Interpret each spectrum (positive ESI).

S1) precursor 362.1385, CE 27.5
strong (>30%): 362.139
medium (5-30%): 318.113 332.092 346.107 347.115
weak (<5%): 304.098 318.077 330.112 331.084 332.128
The ion is C22H20NO4+.
Peaks: 362.139 C22H20NO4+ (precursor); 347.115 C21H17NO4+•; 346.107 C21H16NO4+ loss of CH4; 332.092 C20H14NO4+ loss of C2H6; 330.112 C21H16NO3+ loss of CH4O; 318.113 C20H16NO3+ loss of C2H4O

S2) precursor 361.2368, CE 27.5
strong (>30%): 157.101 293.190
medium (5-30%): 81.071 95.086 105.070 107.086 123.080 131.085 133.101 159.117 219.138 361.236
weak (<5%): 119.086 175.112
The ion is C22H33O4+.
Peaks: 361.236 C22H33O4+ (precursor); 293.190 C21H25O+ loss of CH8O3; 219.138 C14H19O2+; 159.117 C12H15+; 157.101 C12H13+; 133.101 C10H13+; 131.085 C10H11+; 123.080 C8H11O+; 107.086 C8H11+; 105.070 C8H9+; 95.086 C7H11+; 81.071 C6H9+

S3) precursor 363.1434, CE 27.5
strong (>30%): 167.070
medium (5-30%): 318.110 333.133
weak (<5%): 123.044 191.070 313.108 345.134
The ion is C19H23O7+.
Peaks: 345.134 C19H21O6+ loss of H2O; 333.133 C18H21O6+ loss of CH2O; 318.110 C17H18O6+•; 167.070 C9H11O3+

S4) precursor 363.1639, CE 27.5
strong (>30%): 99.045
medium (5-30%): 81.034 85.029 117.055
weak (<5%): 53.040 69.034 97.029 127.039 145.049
C16H27O9+; most likely C16H26O9 as [M+H]+. No structure assigned. Class: Saccharolipids.
Peaks: 117.055 C5H9O3+; 99.045 C5H7O2+; 85.029 C4H5O2+; 81.034 C5H5O+; 69.034 C4H5O+; 53.040 C4H5+
Possible structures for C16H26O9 [M+H]+ (probability): 0.10 C=C(CCO)C(=O)OCC1OC(OC(=O)CC(C)C)C(O)C(O)C1O (in silico); 0.90 not listed

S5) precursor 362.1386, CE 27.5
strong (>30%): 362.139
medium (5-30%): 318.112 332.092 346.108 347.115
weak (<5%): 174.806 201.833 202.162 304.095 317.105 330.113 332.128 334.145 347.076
The ion is C22H20NO4+.
Peaks: 362.139 C22H20NO4+ (precursor); 347.115 C21H17NO4+•; 346.108 C21H16NO4+ loss of CH4; 332.128 C21H18NO3+ loss of CH2O; 332.092 C20H14NO4+ loss of C2H6; 330.113 C21H16NO3+ loss of CH4O; 318.112 C20H16NO3+ loss of C2H4O

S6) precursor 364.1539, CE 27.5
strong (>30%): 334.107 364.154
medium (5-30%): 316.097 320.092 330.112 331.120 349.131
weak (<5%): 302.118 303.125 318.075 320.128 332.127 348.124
The ion is C22H22NO4+.
Peaks: 364.154 C22H22NO4+ (precursor); 349.131 C21H19NO4+•; 348.124 C21H18NO4+ loss of CH4; 334.107 C20H16NO4+ loss of C2H6; 332.127 C21H18NO3+ loss of CH4O; 331.120 C21H17NO3+•; 330.112 C21H16NO3+ loss of CH6O; 320.128 C20H18NO3+ loss of C2H4O; 320.092 C19H14NO4+ loss of C3H8; 316.097 C20H14NO3+ loss of C2H8O; 302.118 C20H16NO2+ loss of C2H6O2

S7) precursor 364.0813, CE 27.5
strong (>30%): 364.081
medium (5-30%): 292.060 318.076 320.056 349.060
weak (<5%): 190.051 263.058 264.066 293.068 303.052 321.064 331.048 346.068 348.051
C20H14NO6+; most likely C20H13NO6 as [M+H]+. No structure assigned.
Peaks: 364.081 C20H14NO6+ (precursor); 349.060 C19H11NO6+•; 348.051 C19H10NO6+ loss of CH4; 321.064 C18H11NO5+•; 320.056 C18H10NO5+ loss of C2H4O; 318.076 C19H12NO4+ loss of CH2O2; 293.068 C17H11NO4+•; 292.060 C17H10NO4+ loss of C3H4O2; 264.066 C16H10NO3+; 263.058 C16H9NO3+•; 190.051 C10H8NO3+

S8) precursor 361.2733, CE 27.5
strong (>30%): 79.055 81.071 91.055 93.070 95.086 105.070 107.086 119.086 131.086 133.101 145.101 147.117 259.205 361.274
The ion is C23H37O3+.
Peaks: 361.274 C23H37O3+ (precursor); 259.205 C18H27O+; 147.117 C11H15+; 145.101 C11H13+; 133.101 C10H13+; 131.086 C10H11+; 119.086 C9H11+; 107.086 C8H11+; 105.070 C8H9+; 95.086 C7H11+; 93.070 C7H9+; 91.055 C7H7+; 81.071 C6H9+; 79.055 C6H7+

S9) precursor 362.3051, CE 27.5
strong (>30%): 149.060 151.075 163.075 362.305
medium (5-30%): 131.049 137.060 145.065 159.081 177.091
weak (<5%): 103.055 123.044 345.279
Level 3: C23H39NO2 | [M+H]+ | CCCCCCCCCCCCCCCNC(C(=O)O)c1ccccc1 or isomer The spectrum does not place double bonds or branches.
Peaks: 362.305 C23H40NO2+ (precursor); 345.279 C23H37O2+ loss of NH3; 177.091 C11H13O2+; 163.075 C10H11O2+; 159.081 C11H11O+; 151.075 C9H11O2+; 149.060 C9H9O2+; 145.065 C10H9O+; 137.060 C8H9O2+; 131.049 C9H7O+; 123.044 C7H7O2+

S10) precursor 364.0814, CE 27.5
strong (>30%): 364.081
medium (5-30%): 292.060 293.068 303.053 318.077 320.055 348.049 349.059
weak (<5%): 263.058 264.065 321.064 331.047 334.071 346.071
C20H14NO6+; most likely C20H13NO6 as [M+H]+. No structure assigned.
Peaks: 364.081 C20H14NO6+ (precursor); 349.059 C19H11NO6+•; 348.049 C19H10NO6+ loss of CH4; 346.071 C20H12NO5+ loss of H2O; 334.071 C19H12NO5+ loss of CH2O; 321.064 C18H11NO5+•; 320.055 C18H10NO5+ loss of C2H4O; 318.077 C19H12NO4+ loss of CH2O2; 293.068 C17H11NO4+•; 292.060 C17H10NO4+ loss of C3H4O2; 264.065 C16H10NO3+; 263.058 C16H9NO3+•

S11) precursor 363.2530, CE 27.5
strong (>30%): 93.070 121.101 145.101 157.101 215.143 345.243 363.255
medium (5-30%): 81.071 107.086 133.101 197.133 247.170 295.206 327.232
The ion is C22H35O4+.
Peaks: 363.255 C22H35O4+ (precursor); 345.243 C22H33O3+ loss of H2O; 327.232 C22H31O2+ loss of 2 H2O; 295.206 C21H27O+ loss of CH8O3; 247.170 C16H23O2+; 215.143 C15H19O+; 197.133 C15H17+; 157.101 C12H13+; 145.101 C11H13+; 133.101 C10H13+; 121.101 C9H13+; 107.086 C8H11+; 93.070 C7H9+; 81.071 C6H9+

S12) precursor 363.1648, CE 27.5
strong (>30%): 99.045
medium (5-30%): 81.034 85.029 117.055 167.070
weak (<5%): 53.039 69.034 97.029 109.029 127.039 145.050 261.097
C16H27O9+; most likely C16H26O9 as [M+H]+. No structure assigned. Class: Saccharolipids.
Peaks: 167.070 C9H11O3+; 127.039 C6H7O3+; 117.055 C5H9O3+; 99.045 C5H7O2+; 97.029 C5H5O2+; 85.029 C4H5O2+; 81.034 C5H5O+; 69.034 C4H5O+; 53.039 C4H5+
Possible structures for C16H26O9 [M+H]+ (probability): 0.10 C=C(CCO)C(=O)OCC1OC(OC(=O)CC(C)C)C(O)C(O)C1O (in silico); 0.90 not listed

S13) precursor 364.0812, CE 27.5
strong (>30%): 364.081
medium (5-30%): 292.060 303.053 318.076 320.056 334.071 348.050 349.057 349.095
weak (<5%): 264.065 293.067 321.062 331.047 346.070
C20H14NO6+; most likely C20H13NO6 as [M+H]+. No structure assigned.
Peaks: 364.081 C20H14NO6+ (precursor); 349.057 C19H11NO6+•; 348.050 C19H10NO6+ loss of CH4; 346.070 C20H12NO5+ loss of H2O; 334.071 C19H12NO5+ loss of CH2O; 320.056 C18H10NO5+ loss of C2H4O; 318.076 C19H12NO4+ loss of CH2O2; 293.067 C17H11NO4+•; 292.060 C17H10NO4+ loss of C3H4O2; 264.065 C16H10NO3+

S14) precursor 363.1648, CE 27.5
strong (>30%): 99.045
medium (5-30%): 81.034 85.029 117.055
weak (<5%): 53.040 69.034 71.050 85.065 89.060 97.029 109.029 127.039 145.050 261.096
C16H27O9+; most likely C16H26O9 as [M+H]+. No structure assigned. Class: Saccharolipids.
Peaks: 127.039 C6H7O3+; 117.055 C5H9O3+; 99.045 C5H7O2+; 97.029 C5H5O2+; 85.029 C4H5O2+; 81.034 C5H5O+; 69.034 C4H5O+
Possible structures for C16H26O9 [M+H]+ (probability): 0.10 C=C(CCO)C(=O)OCC1OC(OC(=O)CC(C)C)C(O)C(O)C1O (in silico); 0.90 not listed

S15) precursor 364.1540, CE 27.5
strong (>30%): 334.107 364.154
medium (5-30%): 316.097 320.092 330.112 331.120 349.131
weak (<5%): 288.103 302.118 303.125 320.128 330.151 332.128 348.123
The ion is C22H22NO4+.
Peaks: 364.154 C22H22NO4+ (precursor); 349.131 C21H19NO4+•; 348.123 C21H18NO4+ loss of CH4; 334.107 C20H16NO4+ loss of C2H6; 332.128 C21H18NO3+ loss of CH4O; 331.120 C21H17NO3+•; 330.112 C21H16NO3+ loss of CH6O; 320.128 C20H18NO3+ loss of C2H4O; 320.092 C19H14NO4+ loss of C3H8; 316.097 C20H14NO3+ loss of C2H8O; 303.125 C20H17NO2+•; 302.118 C20H16NO2+ loss of C2H6O2

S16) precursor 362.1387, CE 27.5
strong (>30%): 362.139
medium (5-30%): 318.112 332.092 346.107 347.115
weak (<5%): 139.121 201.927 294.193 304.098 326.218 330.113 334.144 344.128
The ion is C22H20NO4+.
Peaks: 362.139 C22H20NO4+ (precursor); 347.115 C21H17NO4+•; 346.107 C21H16NO4+ loss of CH4; 344.128 C22H18NO3+ loss of H2O; 334.144 C21H20NO3+ loss of CO; 332.092 C20H14NO4+ loss of C2H6; 330.113 C21H16NO3+ loss of CH4O; 318.112 C20H16NO3+ loss of C2H4O; 304.098 C19H14NO3+ loss of C3H6O

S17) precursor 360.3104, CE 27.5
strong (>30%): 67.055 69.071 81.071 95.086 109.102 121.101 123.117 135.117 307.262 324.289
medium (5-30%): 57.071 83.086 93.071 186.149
The ion is C20H42NO4+.
Peaks: 324.289 C20H38NO2+ loss of 2 H2O; 307.262 C20H35O2+ loss of 2 H2O + NH3; 186.149 C10H20NO2+; 135.117 C10H15+; 123.117 C9H15+; 121.101 C9H13+; 109.102 C8H13+; 95.086 C7H11+; 93.071 C7H9+; 83.086 C6H11+; 81.071 C6H9+; 69.071 C5H9+; 67.055 C5H7+; 57.071 C4H9+

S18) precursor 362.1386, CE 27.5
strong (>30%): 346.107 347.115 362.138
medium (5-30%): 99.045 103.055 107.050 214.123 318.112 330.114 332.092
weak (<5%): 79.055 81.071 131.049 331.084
The ion is C22H20NO4+.
Peaks: 362.138 C22H20NO4+ (precursor); 347.115 C21H17NO4+•; 346.107 C21H16NO4+ loss of CH4; 332.092 C20H14NO4+ loss of C2H6; 330.114 C21H16NO3+ loss of CH4O; 318.112 C20H16NO3+ loss of C2H4O; 214.123 C14H16NO+; 131.049 C9H7O+; 107.050 C7H7O+; 103.055 C8H7+; 99.045 C5H7O2+

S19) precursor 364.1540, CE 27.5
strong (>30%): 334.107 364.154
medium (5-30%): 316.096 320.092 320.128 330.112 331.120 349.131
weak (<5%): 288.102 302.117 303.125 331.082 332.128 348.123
The ion is C22H22NO4+.
Peaks: 364.154 C22H22NO4+ (precursor); 349.131 C21H19NO4+•; 348.123 C21H18NO4+ loss of CH4; 334.107 C20H16NO4+ loss of C2H6; 332.128 C21H18NO3+ loss of CH4O; 331.120 C21H17NO3+•; 330.112 C21H16NO3+ loss of CH6O; 320.128 C20H18NO3+ loss of C2H4O; 320.092 C19H14NO4+ loss of C3H8; 316.096 C20H14NO3+ loss of C2H8O; 303.125 C20H17NO2+•; 302.117 C20H16NO2+ loss of C2H6O2; 288.102 C19H14NO2+ loss of C3H8O2

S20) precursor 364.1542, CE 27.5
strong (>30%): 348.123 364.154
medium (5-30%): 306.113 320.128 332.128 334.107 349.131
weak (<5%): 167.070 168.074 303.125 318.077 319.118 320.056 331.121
C22H22NO4+; most likely C22H22NO4 as [M]+. No structure assigned.
Peaks: 364.154 C22H22NO4+ (precursor); 349.131 C21H19NO4+•; 348.123 C21H18NO4+ loss of CH4; 334.107 C20H16NO4+ loss of C2H6; 332.128 C21H18NO3+ loss of CH4O; 320.128 C20H18NO3+ loss of C2H4O; 306.113 C19H16NO3+ loss of C3H6O; 167.070 C9H11O3+
Possible structures for C22H22NO4 [M]+ (probability): 0.08 CCc1c2[n+](cc3c(OC)c(OC)ccc13)CCc1cc3c(cc1-2)OCO3; 0.06 Coralyne, COc1cc2cc3c4cc(OC)c(OC)cc4cc[n+]3c(C)c2cc1OC; 0.05 CCc1c2c(OC)c(OC)ccc2cc2[n+]1CCc1cc3c(cc1-2)OCO3; 0.81 not listed

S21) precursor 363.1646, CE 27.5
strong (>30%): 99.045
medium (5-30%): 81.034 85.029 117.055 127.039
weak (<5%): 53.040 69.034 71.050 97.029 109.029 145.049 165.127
C16H27O9+; most likely C16H26O9 as [M+H]+. No structure assigned. Class: Saccharolipids.
Peaks: 127.039 C6H7O3+; 117.055 C5H9O3+; 99.045 C5H7O2+; 97.029 C5H5O2+; 85.029 C4H5O2+; 81.034 C5H5O+; 71.050 C4H7O+
Possible structures for C16H26O9 [M+H]+ (probability): 0.10 C=C(CCO)C(=O)OCC1OC(OC(=O)CC(C)C)C(O)C(O)C1O (in silico); 0.90 not listed

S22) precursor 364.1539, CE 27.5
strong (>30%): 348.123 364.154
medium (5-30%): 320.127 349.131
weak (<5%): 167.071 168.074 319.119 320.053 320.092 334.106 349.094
C22H22NO4+; most likely C22H22NO4 as [M]+. No structure assigned.
Peaks: 364.154 C22H22NO4+ (precursor); 349.131 C21H19NO4+•; 348.123 C21H18NO4+ loss of CH4; 320.127 C20H18NO3+ loss of C2H4O; 167.071 C9H11O3+
Possible structures for C22H22NO4 [M]+ (probability): 0.08 CCc1c2[n+](cc3c(OC)c(OC)ccc13)CCc1cc3c(cc1-2)OCO3; 0.06 Coralyne, COc1cc2cc3c4cc(OC)c(OC)cc4cc[n+]3c(C)c2cc1OC; 0.05 CCc1c2c(OC)c(OC)ccc2cc2[n+]1CCc1cc3c(cc1-2)OCO3; 0.81 not listed

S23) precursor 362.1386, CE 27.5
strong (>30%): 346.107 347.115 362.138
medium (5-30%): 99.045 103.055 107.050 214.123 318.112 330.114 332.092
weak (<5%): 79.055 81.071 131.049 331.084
The ion is C22H20NO4+.
Peaks: 362.138 C22H20NO4+ (precursor); 347.115 C21H17NO4+•; 346.107 C21H16NO4+ loss of CH4; 332.092 C20H14NO4+ loss of C2H6; 330.114 C21H16NO3+ loss of CH4O; 318.112 C20H16NO3+ loss of C2H4O; 214.123 C14H16NO+; 131.049 C9H7O+; 107.050 C7H7O+; 103.055 C8H7+; 99.045 C5H7O2+

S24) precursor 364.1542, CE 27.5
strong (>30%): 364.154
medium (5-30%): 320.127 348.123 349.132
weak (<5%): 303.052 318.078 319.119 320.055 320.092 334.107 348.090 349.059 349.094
The ion is C22H22NO4+.
Peaks: 364.154 C22H22NO4+ (precursor); 349.132 C21H19NO4+•; 348.123 C21H18NO4+ loss of CH4; 334.107 C20H16NO4+ loss of C2H6; 320.127 C20H18NO3+ loss of C2H4O; 320.092 C19H14NO4+ loss of C3H8

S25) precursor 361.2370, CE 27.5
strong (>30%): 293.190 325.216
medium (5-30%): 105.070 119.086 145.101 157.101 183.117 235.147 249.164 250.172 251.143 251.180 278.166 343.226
The ion is C22H33O4+.
Peaks: 343.226 C22H31O3+ loss of H2O; 325.216 C22H29O2+ loss of 2 H2O; 293.190 C21H25O+ loss of CH8O3; 278.166 C20H22O+•; 251.180 C19H23+; 250.172 C19H22+•; 249.164 C19H21+; 183.117 C14H15+; 157.101 C12H13+; 145.101 C11H13+; 119.086 C9H11+; 105.070 C8H9+

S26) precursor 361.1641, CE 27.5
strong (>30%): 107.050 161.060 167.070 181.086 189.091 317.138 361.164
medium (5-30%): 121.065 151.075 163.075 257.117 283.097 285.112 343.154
The ion is C20H25O6+.
Peaks: 361.164 C20H25O6+ (precursor); 343.154 C20H23O5+ loss of H2O; 317.138 C18H21O5+ loss of C2H4O; 285.112 C17H17O4+ loss of C3H8O2; 283.097 C17H15O4+ loss of C3H10O2; 257.117 C16H17O3+; 189.091 C12H13O2+; 181.086 C10H13O3+; 167.070 C9H11O3+; 163.075 C10H11O2+; 161.060 C10H9O2+; 151.075 C9H11O2+; 121.065 C8H9O+; 107.050 C7H7O+

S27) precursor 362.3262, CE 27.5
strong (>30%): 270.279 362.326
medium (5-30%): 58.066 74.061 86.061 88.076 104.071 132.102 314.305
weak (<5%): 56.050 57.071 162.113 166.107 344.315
The ion is C20H44NO4+. Class: Organonitrogen compounds.
Peaks: 362.326 C20H44NO4+ (precursor); 344.315 C20H42NO3+ loss of H2O; 314.305 C19H40NO2+ loss of CH4O2; 270.279 C17H36NO+ loss of C3H8O3; 166.107 C6H16NO4+; 162.113 C7H16NO3+; 132.102 C6H14NO2+; 104.071 C4H10NO2+; 88.076 C4H10NO+; 86.061 C4H8NO+; 74.061 C3H8NO+; 58.066 C3H8N+; 57.071 C4H9+; 56.050 C3H6N+

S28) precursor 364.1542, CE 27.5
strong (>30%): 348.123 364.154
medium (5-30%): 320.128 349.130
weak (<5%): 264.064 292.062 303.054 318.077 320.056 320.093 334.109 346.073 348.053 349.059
C22H22NO4+; most likely C22H22NO4 as [M]+. No structure assigned.
Peaks: 364.154 C22H22NO4+ (precursor); 349.130 C21H19NO4+•; 348.123 C21H18NO4+ loss of CH4; 334.109 C20H16NO4+ loss of C2H6; 320.128 C20H18NO3+ loss of C2H4O; 320.093 C19H14NO4+ loss of C3H8; 292.062 C17H10NO4+ loss of C5H12
Possible structures for C22H22NO4 [M]+ (probability): 0.08 CCc1c2[n+](cc3c(OC)c(OC)ccc13)CCc1cc3c(cc1-2)OCO3; 0.06 Coralyne, COc1cc2cc3c4cc(OC)c(OC)cc4cc[n+]3c(C)c2cc1OC; 0.05 CCc1c2c(OC)c(OC)ccc2cc2[n+]1CCc1cc3c(cc1-2)OCO3; 0.81 not listed

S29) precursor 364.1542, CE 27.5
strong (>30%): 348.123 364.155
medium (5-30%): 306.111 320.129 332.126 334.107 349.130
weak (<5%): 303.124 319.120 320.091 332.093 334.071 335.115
C22H22NO4+; most likely C22H22NO4 as [M]+. No structure assigned.
Peaks: 364.155 C22H22NO4+ (precursor); 349.130 C21H19NO4+•; 348.123 C21H18NO4+ loss of CH4; 334.107 C20H16NO4+ loss of C2H6; 320.129 C20H18NO3+ loss of C2H4O
Possible structures for C22H22NO4 [M]+ (probability): 0.08 CCc1c2[n+](cc3c(OC)c(OC)ccc13)CCc1cc3c(cc1-2)OCO3; 0.06 Coralyne, COc1cc2cc3c4cc(OC)c(OC)cc4cc[n+]3c(C)c2cc1OC; 0.05 CCc1c2c(OC)c(OC)ccc2cc2[n+]1CCc1cc3c(cc1-2)OCO3; 0.81 not listed

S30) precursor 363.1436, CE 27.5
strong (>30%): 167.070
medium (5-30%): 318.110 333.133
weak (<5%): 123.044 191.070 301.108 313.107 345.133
C19H23O7+; most likely C19H22O7 as [M+H]+. No structure assigned.
Peaks: 345.133 C19H21O6+ loss of H2O; 333.133 C18H21O6+ loss of CH2O; 318.110 C17H18O6+•; 167.070 C9H11O3+

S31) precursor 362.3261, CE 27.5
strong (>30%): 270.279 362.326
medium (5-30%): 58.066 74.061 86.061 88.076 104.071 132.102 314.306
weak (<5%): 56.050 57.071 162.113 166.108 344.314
The ion is C20H44NO4+. Class: Organonitrogen compounds.
Peaks: 362.326 C20H44NO4+ (precursor); 314.306 C19H40NO2+ loss of CH4O2; 270.279 C17H36NO+ loss of C3H8O3; 166.108 C6H16NO4+; 162.113 C7H16NO3+; 132.102 C6H14NO2+; 104.071 C4H10NO2+; 88.076 C4H10NO+; 86.061 C4H8NO+; 74.061 C3H8NO+; 58.066 C3H8N+; 57.071 C4H9+; 56.050 C3H6N+

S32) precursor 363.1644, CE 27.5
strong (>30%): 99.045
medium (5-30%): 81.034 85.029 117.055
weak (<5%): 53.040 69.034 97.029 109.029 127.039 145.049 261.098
C16H27O9+; most likely C16H26O9 as [M+H]+. No structure assigned. Class: Saccharolipids.
Peaks: 127.039 C6H7O3+; 117.055 C5H9O3+; 99.045 C5H7O2+; 97.029 C5H5O2+; 85.029 C4H5O2+; 81.034 C5H5O+
Possible structures for C16H26O9 [M+H]+ (probability): 0.10 C=C(CCO)C(=O)OCC1OC(OC(=O)CC(C)C)C(O)C(O)C1O (in silico); 0.90 not listed

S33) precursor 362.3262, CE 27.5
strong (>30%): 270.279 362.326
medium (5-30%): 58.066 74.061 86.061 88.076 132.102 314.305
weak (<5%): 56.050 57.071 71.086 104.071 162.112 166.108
The ion is C20H44NO4+. Class: Organonitrogen compounds.
Peaks: 362.326 C20H44NO4+ (precursor); 314.305 C19H40NO2+ loss of CH4O2; 270.279 C17H36NO+ loss of C3H8O3; 166.108 C6H16NO4+; 132.102 C6H14NO2+; 104.071 C4H10NO2+; 88.076 C4H10NO+; 86.061 C4H8NO+; 74.061 C3H8NO+; 71.086 C5H11+; 58.066 C3H8N+; 57.071 C4H9+; 56.050 C3H6N+

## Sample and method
Species named by the depositors: Coptis chinensis
MS platform: Q Exactive
Data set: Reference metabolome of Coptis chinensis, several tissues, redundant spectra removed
